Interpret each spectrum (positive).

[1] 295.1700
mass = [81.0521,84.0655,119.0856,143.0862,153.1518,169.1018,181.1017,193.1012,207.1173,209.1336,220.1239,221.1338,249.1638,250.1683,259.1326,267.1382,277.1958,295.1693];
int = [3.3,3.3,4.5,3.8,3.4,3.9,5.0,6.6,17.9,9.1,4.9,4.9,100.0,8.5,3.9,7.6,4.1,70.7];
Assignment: The ion is C20H23O2+. It comes off at 175 s.
Annotated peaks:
- 295.1693 C20H23O2+ precursor
- 267.1382 C18H19O2+ (loss of C2H4)
- 249.1638 C19H21+ (loss of CH2O2)
- 209.1336 C16H17+ (loss of C4H6O2)
- 207.1173 C16H15+ (loss of C4H8O2)
- 193.1012 C15H13+
- 181.1017 C14H13+
- 119.0856 C9H11+

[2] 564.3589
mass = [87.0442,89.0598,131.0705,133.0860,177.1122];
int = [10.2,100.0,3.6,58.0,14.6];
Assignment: [M+NH4]+ of dodecaethylene glycol (C24H50O13); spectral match. OCCOCCOCCOCCOCCOCCOCCOCCOCCOCCOCCOCCO. It comes off at 177 s.
Annotated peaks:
- 177.1122 C8H17O4+ (*CCOCCOCCOCCO)
- 133.0860 C6H13O3+ (*CCOCCOCCO)
- 131.0705 C6H11O3+
- 89.0598 C4H9O2+ (*CCOCCO)
- 87.0442 C4H7O2+

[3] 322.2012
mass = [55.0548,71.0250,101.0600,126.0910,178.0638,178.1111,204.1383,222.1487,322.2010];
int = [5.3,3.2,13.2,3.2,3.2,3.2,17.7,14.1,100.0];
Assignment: The ion is C18H28NO4+. It comes off at 177 s.
Annotated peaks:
- 322.2010 C18H28NO4+ precursor
- 222.1487 C13H20NO2+
- 204.1383 C13H18NO+
- 126.0910 C7H12NO+
- 101.0600 C5H9O2+
- 55.0548 C4H7+

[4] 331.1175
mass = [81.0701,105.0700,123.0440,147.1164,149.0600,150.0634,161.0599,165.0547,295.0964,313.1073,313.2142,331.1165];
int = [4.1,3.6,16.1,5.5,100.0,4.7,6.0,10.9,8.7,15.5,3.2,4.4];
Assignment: Likely formula C18H18O6 ([M+H]+, ion C18H19O6+). Likely class: Furanoid lignans. It comes off at 180 s.
Annotated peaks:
- 331.1165 C18H19O6+ precursor
- 313.1073 C18H17O5+ (loss of H2O)
- 295.0964 C18H15O4+ (loss of 2 H2O)
- 165.0547 C9H9O3+
- 161.0599 C10H9O2+
- 149.0600 C9H9O2+
- 147.1164 C11H15+
- 123.0440 C7H7O2+
- 81.0701 C6H9+
Structure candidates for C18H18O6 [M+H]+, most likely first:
- 3,4-bis[(3,4-dihydroxyphenyl)methyl]oxolan-2-one, O=C1OCC(Cc2ccc(O)c(O)c2)C1Cc1ccc(O)c(O)c1: 13%
- O=C1OCC(Cc2cc(O)cc(O)c2)C1Cc1cc(O)cc(O)c1 (in silico): 6%
- something else: 81%

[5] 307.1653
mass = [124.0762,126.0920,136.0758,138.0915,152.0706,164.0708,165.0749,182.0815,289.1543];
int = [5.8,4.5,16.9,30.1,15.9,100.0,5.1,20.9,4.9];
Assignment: The ion is C16H23N2O4+. It comes off at 180 s.
Annotated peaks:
- 289.1543 C16H21N2O3+ (loss of H2O)
- 182.0815 C9H12NO3+
- 164.0708 C9H10NO2+
- 152.0706 C8H10NO2+
- 138.0915 C8H12NO+
- 136.0758 C8H10NO+
- 126.0920 C7H12NO+
- 124.0762 C7H10NO+

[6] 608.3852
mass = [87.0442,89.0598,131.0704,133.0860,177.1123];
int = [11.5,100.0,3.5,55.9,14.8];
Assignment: Level 3: C26H54O14 | [M+NH4]+ | HO-PEG13-OH or isomer | OCCOCCOCCOCCOCCOCCOCCOCCOCCOCCOCCOCCOCCO. It comes off at 182 s.
Annotated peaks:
- 177.1123 C8H17O4+
- 133.0860 C6H13O3+
- 89.0598 C4H9O2+
- 87.0442 C4H7O2+

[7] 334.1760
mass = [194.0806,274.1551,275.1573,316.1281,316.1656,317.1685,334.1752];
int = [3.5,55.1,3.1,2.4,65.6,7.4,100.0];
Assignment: Likely formula C17H23N3O4 ([M+H]+, ion C17H24N3O4+). It comes off at 182 s.
Annotated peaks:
- 334.1752 C17H24N3O4+ precursor
- 316.1656 C17H22N3O3+ (loss of H2O)
- 274.1551 C15H20N3O2+ (loss of C2H4O2)
- 194.0806 C10H12NO3+

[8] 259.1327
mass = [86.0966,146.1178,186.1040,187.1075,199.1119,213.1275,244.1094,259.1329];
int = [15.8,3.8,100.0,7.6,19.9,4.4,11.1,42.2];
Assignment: Level 4: C16H19O3+. It comes off at 183 s.
Annotated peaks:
- 259.1329 C16H19O3+ precursor
- 244.1094 C15H16O3+•
- 213.1275 C15H17O+ (loss of CH2O2)
- 199.1119 C14H15O+ (loss of C2H4O2)
- 186.1040 C13H14O+•

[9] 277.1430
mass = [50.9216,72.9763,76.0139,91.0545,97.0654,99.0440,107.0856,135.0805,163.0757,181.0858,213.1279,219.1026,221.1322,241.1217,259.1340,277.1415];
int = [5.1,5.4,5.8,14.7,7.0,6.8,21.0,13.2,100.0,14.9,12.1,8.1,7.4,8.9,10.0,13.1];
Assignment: The ion is C16H21O4+. It comes off at 184 s.
Annotated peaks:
- 277.1415 C16H21O4+ precursor
- 259.1340 C16H19O3+ (loss of H2O)
- 241.1217 C16H17O2+ (loss of 2 H2O)
- 219.1026 C13H15O3+ (loss of C3H6O)
- 213.1279 C15H17O+ (loss of CH2O2 + H2O)
- 181.0858 C10H13O3+ (loss of C6H8O)
- 163.0757 C10H11O2+
- 135.0805 C9H11O+
- 107.0856 C8H11+
- 99.0440 C5H7O2+
- 97.0654 C6H9O+
- 91.0545 C7H7+
Structure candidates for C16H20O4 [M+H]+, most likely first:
- CC1=C(C)C(=O)C(CCC2(C)CCC(=O)O2)=C(C)C1=O: 15%
- CC(=CCC1=C(C)C(=O)C(C)=C(C)C1=O)CCC(=O)O: 9%
- something else: 76%

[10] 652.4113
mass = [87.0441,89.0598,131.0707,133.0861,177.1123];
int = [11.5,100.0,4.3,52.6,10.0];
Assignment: Level 3: C28H58O15 | [M+NH4]+ | HO-PEG14-OH or isomer | OCCOCCOCCOCCOCCOCCOCCOCCOCCOCCOCCOCCOCCOCCO. It comes off at 186 s.
Annotated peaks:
- 177.1123 C8H17O4+
- 133.0861 C6H13O3+
- 131.0707 C6H11O3+
- 89.0598 C4H9O2+
- 87.0441 C4H7O2+

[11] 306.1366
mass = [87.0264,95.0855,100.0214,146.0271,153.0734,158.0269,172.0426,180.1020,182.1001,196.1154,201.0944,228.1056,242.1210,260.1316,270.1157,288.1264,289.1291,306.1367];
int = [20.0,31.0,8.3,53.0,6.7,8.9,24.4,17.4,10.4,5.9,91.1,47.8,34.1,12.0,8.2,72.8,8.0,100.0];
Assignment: Likely formula C13H23NO5S ([M+H]+, ion C13H24NO5S+). It comes off at 188 s.
Annotated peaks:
- 306.1367 C13H24NO5S+ precursor
- 288.1264 C13H22NO4S+ (loss of H2O)
- 270.1157 C13H20NO3S+ (loss of 2 H2O)
- 260.1316 C12H22NO3S+ (loss of CH2O2)
- 242.1210 C12H20NO2S+ (loss of CH2O2 + H2O)
- 228.1056 C11H18NO2S+ (loss of C2H6O3)
- 201.0944 C10H17O2S+
- 196.1154 C11H18NS+
- 182.1001 C10H16NS+
- 180.1020 C10H14NO2+
- 172.0426 C7H10NO2S+
- 158.0269 C6H8NO2S+
- 153.0734 C9H13S+
- 146.0271 C5H8NO2S+
- 100.0214 C4H6NS+
- 95.0855 C7H11+
- 87.0264 C4H7S+

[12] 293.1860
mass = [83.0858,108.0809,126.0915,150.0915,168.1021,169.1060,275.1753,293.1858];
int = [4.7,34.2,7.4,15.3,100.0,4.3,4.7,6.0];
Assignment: The ion is C16H25N2O3+. It comes off at 188 s.
Annotated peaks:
- 293.1858 C16H25N2O3+ precursor
- 275.1753 C16H23N2O2+ (loss of H2O)
- 168.1021 C9H14NO2+
- 150.0915 C9H12NO+
- 126.0915 C7H12NO+
- 108.0809 C7H10N+
- 83.0858 C6H11+

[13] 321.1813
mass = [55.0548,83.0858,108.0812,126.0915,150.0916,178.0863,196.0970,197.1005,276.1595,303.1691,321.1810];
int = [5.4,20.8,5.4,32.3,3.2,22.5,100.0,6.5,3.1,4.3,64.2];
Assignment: Ion formula probably C17H25N2O4+. It comes off at 189 s.
Annotated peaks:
- 321.1810 C17H25N2O4+ precursor
- 196.0970 C10H14NO3+
- 178.0863 C10H12NO2+
- 126.0915 C7H12NO+
- 108.0812 C7H10N+
- 83.0858 C6H11+
- 55.0548 C4H7+

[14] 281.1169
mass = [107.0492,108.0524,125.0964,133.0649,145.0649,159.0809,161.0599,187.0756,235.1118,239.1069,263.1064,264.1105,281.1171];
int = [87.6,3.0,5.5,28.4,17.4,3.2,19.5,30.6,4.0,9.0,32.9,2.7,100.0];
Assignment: The ion is C18H17O3+. It comes off at 195 s.
Annotated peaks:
- 281.1171 C18H17O3+ precursor
- 263.1064 C18H15O2+ (loss of H2O)
- 239.1069 C16H15O2+ (loss of C2H2O)
- 235.1118 C17H15O+ (loss of CH2O2)
- 187.0756 C12H11O2+ (loss of C6H6O)
- 161.0599 C10H9O2+
- 145.0649 C10H9O+
- 133.0649 C9H9O+
- 107.0492 C7H7O+

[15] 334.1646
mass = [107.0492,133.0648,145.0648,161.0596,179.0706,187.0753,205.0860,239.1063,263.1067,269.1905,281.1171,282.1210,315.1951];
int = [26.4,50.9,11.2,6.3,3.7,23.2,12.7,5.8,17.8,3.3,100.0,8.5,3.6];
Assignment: Likely formula C18H20O5 ([M+NH4]+, ion C18H24NO5+). It comes off at 196 s.
Annotated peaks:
- 281.1171 C18H17O3+ (loss of 2 H2O + NH3)
- 263.1067 C18H15O2+ (loss of H9NO3)
- 239.1063 C16H15O2+ (loss of C2H9NO3)
- 205.0860 C12H13O3+
- 187.0753 C12H11O2+
- 161.0596 C10H9O2+
- 145.0648 C10H9O+
- 133.0648 C9H9O+
- 107.0492 C7H7O+

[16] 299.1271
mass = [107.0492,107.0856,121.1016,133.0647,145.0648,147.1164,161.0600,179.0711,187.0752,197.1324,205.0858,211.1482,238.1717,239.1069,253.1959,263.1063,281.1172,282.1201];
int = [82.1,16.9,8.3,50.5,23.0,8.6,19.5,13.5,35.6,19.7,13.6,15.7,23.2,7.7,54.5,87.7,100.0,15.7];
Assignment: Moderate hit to Enterolactone, O=C1OCC(Cc2cccc(O)c2)C1Cc1cccc(O)c1; C18H18O4 as [M+H]+. The formula is firmer than the structure. (Lignans, neolignans and related compounds > Furanoid lignans). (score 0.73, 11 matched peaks). It comes off at 197 s.
Annotated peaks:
- 281.1172 C18H17O3+ (loss of H2O)
- 263.1063 C18H15O2+ (loss of 2 H2O)
- 239.1069 C16H15O2+ (loss of C2H4O2)
- 205.0858 C12H13O3+ (loss of C6H6O)
- 187.0752 C12H11O2+
- 179.0711 C10H11O3+
- 161.0600 C10H9O2+
- 145.0648 C10H9O+
- 133.0647 C9H9O+
- 107.0492 C7H7O+

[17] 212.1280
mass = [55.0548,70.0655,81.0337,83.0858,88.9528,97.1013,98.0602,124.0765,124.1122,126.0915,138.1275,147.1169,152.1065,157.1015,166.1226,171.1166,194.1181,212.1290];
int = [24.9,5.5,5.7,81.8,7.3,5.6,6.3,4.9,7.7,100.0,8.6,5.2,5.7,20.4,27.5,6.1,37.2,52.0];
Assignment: The ion is C11H18NO3+. It comes off at 198 s.
Annotated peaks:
- 212.1290 C11H18NO3+ precursor
- 194.1181 C11H16NO2+ (loss of H2O)
- 166.1226 C10H16NO+ (loss of CH2O2)
- 152.1065 C9H14NO+ (loss of C2H4O2)
- 138.1275 C9H16N+ (loss of C2H2O3)
- 126.0915 C7H12NO+ (loss of C4H6O2)
- 124.1122 C8H14N+ (loss of C3H4O3)
- 124.0765 C7H10NO+ (loss of C4H8O2)
- 98.0602 C5H8NO+
- 97.1013 C7H13+
- 83.0858 C6H11+
- 81.0337 C5H5O+
- 70.0655 C4H8N+
- 55.0548 C4H7+

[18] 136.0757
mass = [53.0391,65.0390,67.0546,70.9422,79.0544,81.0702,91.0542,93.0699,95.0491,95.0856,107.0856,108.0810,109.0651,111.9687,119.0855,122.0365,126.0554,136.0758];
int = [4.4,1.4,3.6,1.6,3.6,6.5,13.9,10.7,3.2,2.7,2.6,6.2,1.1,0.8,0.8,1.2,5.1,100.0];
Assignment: The ion is C8H10NO+. It comes off at 199 s.
Annotated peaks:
- 136.0758 C8H10NO+ precursor
- 109.0651 C7H9O+ (loss of HCN)
- 108.0810 C7H10N+ (loss of CO)
- 95.0491 C6H7O+ (loss of C2H3N)
- 93.0699 C7H9+ (loss of HNCO)
- 91.0542 C7H7+ (loss of CH3NO)
- 81.0702 C6H9+ (loss of C2HNO)
- 79.0544 C6H7+ (loss of C2H3NO)
- 67.0546 C5H7+ (loss of C3H3NO)
- 65.0390 C5H5+ (loss of C3H5NO)
- 53.0391 C4H5+ (loss of C4H5NO)

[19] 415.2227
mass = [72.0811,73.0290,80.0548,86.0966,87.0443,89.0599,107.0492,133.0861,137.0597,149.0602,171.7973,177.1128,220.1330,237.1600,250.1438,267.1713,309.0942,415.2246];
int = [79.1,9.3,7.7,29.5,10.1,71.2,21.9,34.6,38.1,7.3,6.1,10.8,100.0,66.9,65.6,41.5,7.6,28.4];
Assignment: Likely formula C23H30N2O5 ([M+H]+, ion C23H31N2O5+). Likely class: Phenols. It comes off at 199 s.
Annotated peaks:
- 415.2246 C23H31N2O5+ precursor
- 267.1713 C14H23N2O3+
- 250.1438 C14H20NO3+
- 237.1600 C13H21N2O2+
- 220.1330 C13H18NO2+
- 149.0602 C9H9O2+
- 137.0597 C8H9O2+
- 107.0492 C7H7O+
- 87.0443 C4H7O2+
- 86.0966 C5H12N+
- 73.0290 C3H5O2+
- 72.0811 C4H10N+
Structure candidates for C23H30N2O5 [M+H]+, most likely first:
- COc1cc(CCC(=O)NCCCCNC(=O)CCc2ccc(O)cc2)ccc1O (in silico): 21%
- something else: 79%

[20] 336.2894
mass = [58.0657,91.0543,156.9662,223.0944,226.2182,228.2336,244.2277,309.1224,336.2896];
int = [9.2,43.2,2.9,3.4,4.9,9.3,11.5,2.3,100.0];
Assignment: Likely formula C21H38NO2 ([M]+, ion C21H38NO2+). Likely class: Benzene and substituted derivatives. It comes off at 202 s.
Annotated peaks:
- 336.2896 C21H38NO2+ precursor
- 244.2277 C14H30NO2+ (loss of C7H8)
- 91.0543 C7H7+
- 58.0657 C3H8N+
Structure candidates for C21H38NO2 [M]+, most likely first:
- C[N+](C)(CCCCCCCCCCC(O)CO)Cc1ccccc1 (in silico): 18%
- something else: 82%

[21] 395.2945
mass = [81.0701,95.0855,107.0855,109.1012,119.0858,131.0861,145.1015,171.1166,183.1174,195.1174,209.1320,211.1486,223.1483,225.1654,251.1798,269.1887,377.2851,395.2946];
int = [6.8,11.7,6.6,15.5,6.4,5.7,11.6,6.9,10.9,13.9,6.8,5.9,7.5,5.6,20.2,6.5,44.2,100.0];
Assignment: The ion is C27H39O2+. Likely class: Steroids and steroid derivatives. It comes off at 202 s.
Annotated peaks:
- 395.2946 C27H39O2+ precursor
- 377.2851 C27H37O+ (loss of H2O)
- 251.1798 C19H23+
- 223.1483 C17H19+
- 211.1486 C16H19+
- 209.1320 C16H17+
- 195.1174 C15H15+
- 183.1174 C14H15+
- 171.1166 C13H15+
- 145.1015 C11H13+
- 131.0861 C10H11+
- 119.0858 C9H11+
- 109.1012 C8H13+
- 107.0855 C8H11+
- 95.0855 C7H11+
- 81.0701 C6H9+

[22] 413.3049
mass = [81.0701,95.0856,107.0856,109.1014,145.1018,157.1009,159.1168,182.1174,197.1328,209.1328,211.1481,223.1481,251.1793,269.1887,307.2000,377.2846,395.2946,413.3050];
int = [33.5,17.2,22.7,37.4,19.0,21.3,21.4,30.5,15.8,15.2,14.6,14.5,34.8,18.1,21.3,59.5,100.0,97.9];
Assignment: The ion is C27H41O3+. Likely class: Steroids and steroid derivatives. It comes off at 203 s.
Annotated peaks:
- 413.3050 C27H41O3+ precursor
- 395.2946 C27H39O2+ (loss of H2O)
- 377.2846 C27H37O+ (loss of 2 H2O)
- 251.1793 C19H23+
- 223.1481 C17H19+
- 211.1481 C16H19+
- 209.1328 C16H17+
- 197.1328 C15H17+
- 159.1168 C12H15+
- 157.1009 C12H13+
- 145.1018 C11H13+
- 109.1014 C8H13+
- 107.0856 C8H11+
- 95.0856 C7H11+
- 81.0701 C6H9+

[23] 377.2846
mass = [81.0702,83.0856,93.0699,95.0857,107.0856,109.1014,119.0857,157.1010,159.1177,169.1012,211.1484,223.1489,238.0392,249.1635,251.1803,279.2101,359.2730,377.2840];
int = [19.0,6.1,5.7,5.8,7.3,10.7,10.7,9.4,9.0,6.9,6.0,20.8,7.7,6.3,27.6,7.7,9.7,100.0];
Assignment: The ion is C27H37O+. Likely class: Steroids and steroid derivatives. It comes off at 204 s.
Annotated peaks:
- 377.2840 C27H37O+ precursor
- 359.2730 C27H35+ (loss of H2O)
- 279.2101 C21H27+ (loss of C6H10O)
- 251.1803 C19H23+
- 249.1635 C19H21+
- 223.1489 C17H19+
- 211.1484 C16H19+
- 169.1012 C13H13+
- 159.1177 C12H15+
- 157.1010 C12H13+
- 119.0857 C9H11+
- 109.1014 C8H13+
- 107.0856 C8H11+
- 95.0857 C7H11+
- 93.0699 C7H9+
- 83.0856 C6H11+
- 81.0702 C6H9+

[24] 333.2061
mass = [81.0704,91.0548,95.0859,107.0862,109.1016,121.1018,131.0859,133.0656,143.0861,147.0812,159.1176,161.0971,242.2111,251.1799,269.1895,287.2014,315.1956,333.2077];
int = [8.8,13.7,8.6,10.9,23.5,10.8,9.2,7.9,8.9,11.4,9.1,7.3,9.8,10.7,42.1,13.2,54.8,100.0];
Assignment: The ion is C20H29O4+. It comes off at 204 s.
Annotated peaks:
- 333.2077 C20H29O4+ precursor
- 315.1956 C20H27O3+ (loss of H2O)
- 287.2014 C19H27O2+ (loss of CH2O2)
- 269.1895 C19H25O+ (loss of CH2O2 + H2O)
- 251.1799 C19H23+ (loss of CH6O4)
- 161.0971 C11H13O+
- 159.1176 C12H15+
- 147.0812 C10H11O+
- 143.0861 C11H11+
- 133.0656 C9H9O+
- 131.0859 C10H11+
- 121.1018 C9H13+
- 109.1016 C8H13+
- 107.0862 C8H11+
- 95.0859 C7H11+
- 91.0548 C7H7+
- 81.0704 C6H9+

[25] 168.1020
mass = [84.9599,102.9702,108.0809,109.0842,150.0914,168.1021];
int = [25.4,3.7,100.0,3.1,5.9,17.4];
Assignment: Likely formula C9H13NO2 ([M+H]+, ion C9H14NO2+). It comes off at 205 s.
Annotated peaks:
- 168.1021 C9H14NO2+ precursor
- 150.0914 C9H12NO+ (loss of H2O)
- 108.0809 C7H10N+ (loss of C2H4O2)

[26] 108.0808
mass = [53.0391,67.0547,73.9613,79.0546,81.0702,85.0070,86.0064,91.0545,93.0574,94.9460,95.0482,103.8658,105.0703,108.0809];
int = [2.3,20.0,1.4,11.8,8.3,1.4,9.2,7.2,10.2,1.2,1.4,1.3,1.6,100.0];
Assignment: The ion is C7H10N+. It comes off at 205 s.
Annotated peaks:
- 108.0809 C7H10N+ precursor
- 93.0574 C6H7N+•
- 91.0545 C7H7+ (loss of NH3)
- 81.0702 C6H9+ (loss of HCN)
- 79.0546 C6H7+ (loss of CH3N)
- 67.0547 C5H7+ (loss of C2H3N)
- 53.0391 C4H5+ (loss of C3H5N)

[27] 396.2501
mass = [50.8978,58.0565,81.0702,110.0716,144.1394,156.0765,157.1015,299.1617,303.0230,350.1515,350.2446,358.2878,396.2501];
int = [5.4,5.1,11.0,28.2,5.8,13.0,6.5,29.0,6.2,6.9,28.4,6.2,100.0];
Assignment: Likely formula C20H33N3O5 ([M+H]+, ion C20H34N3O5+). Likely class: Carboxylic acids and derivatives. It comes off at 206 s.
Annotated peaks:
- 396.2501 C20H34N3O5+ precursor
- 350.2446 C19H32N3O3+ (loss of CH2O2)
- 299.1617 C14H23N2O5+ (loss of C6H11N)
- 157.1015 C12H13+
- 156.0765 C6H10N3O2+
- 110.0716 C5H8N3+
- 81.0702 C6H9+
Structure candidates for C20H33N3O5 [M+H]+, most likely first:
- O=C(O)CCCCCCCCCCCCC(=O)NC(Cc1cnc[nH]1)C(=O)O (in silico): 18%
- CCCCCCCCCCOC(=O)CCC(=O)NC(Cc1cnc[nH]1)C(=O)O (in silico): 3%
- something else: 79%

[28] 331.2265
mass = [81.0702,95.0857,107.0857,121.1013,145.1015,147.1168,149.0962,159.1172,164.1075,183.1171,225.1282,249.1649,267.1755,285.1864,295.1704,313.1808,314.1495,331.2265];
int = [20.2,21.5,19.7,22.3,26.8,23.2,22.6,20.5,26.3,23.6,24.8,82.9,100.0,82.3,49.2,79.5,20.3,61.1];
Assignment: The ion is C21H31O3+. It comes off at 207 s.
Annotated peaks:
- 331.2265 C21H31O3+ precursor
- 285.1864 C19H25O2+ (loss of C2H6O)
- 267.1755 C19H23O+ (loss of C2H8O2)
- 249.1649 C19H21+ (loss of C2H10O3)
- 183.1171 C14H15+
- 159.1172 C12H15+
- 149.0962 C10H13O+
- 147.1168 C11H15+
- 145.1015 C11H13+
- 121.1013 C9H13+
- 107.0857 C8H11+
- 95.0857 C7H11+
- 81.0702 C6H9+
Structure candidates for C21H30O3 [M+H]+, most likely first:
- CCOC1=CC2=C(C)CC3C4CCC(=O)C4CC(O)C3C2(C)CC1: 5%
- CCOC1CC2(C)C(=CC1=O)CCC1C3CCC(=O)C3(C)CCC12: 4%
- CCOC1CCC2(C)C(=CC(=O)C3C4CCC(=O)C4(C)CCC32)C1: 4%
- something else: 87%

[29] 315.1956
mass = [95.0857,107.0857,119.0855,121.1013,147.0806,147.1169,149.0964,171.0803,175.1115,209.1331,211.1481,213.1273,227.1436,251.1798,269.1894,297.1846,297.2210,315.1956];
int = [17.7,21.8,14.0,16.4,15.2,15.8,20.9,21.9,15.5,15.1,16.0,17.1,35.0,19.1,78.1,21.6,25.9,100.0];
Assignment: The ion is C20H27O3+. It comes off at 208 s.
Annotated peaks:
- 315.1956 C20H27O3+ precursor
- 297.1846 C20H25O2+ (loss of H2O)
- 269.1894 C19H25O+ (loss of CH2O2)
- 251.1798 C19H23+ (loss of CH2O2 + H2O)
- 227.1436 C16H19O+ (loss of C4H8O2)
- 213.1273 C15H17O+
- 211.1481 C16H19+
- 209.1331 C16H17+
- 175.1115 C12H15O+
- 171.0803 C12H11O+
- 149.0964 C10H13O+
- 147.1169 C11H15+
- 147.0806 C10H11O+
- 121.1013 C9H13+
- 119.0855 C9H11+
- 107.0857 C8H11+
- 95.0857 C7H11+
Structure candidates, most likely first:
- CC(C)c1ccc2c(c1)C(=O)CC1C(C)(C(=O)O)CCCC21C as [M+H]+: 12%
- CC(C)(O)c1ccc2c(c1)C(O)CC1C(C)(C(=O)O)CCCC21C as [M+H-H2O]+: 9%
- 12-Oxograndiflorenic acid, C=C1CC23CCC4C(C)(C(=O)O)CCCC4(C)C2=CC(=O)C1C3 as [M+H]+: 5%
- CC(C)c1ccc2c(c1)C(OO)CC1C(C)(C(=O)O)CCCC21C as [M+H-H2O]+: 4%
- something else: 70%

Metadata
Source: Rattus norvegicus
Instrument: Q Exactive
Study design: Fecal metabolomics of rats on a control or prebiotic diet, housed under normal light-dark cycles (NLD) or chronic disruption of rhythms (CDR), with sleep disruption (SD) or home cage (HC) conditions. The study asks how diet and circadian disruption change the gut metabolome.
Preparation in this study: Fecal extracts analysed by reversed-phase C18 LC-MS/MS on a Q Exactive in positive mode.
Material: feces
Treatment: prebiotic diet
Setting: chronic disruption of rhythms
Dataset: ONR Primary - Rat - fecal
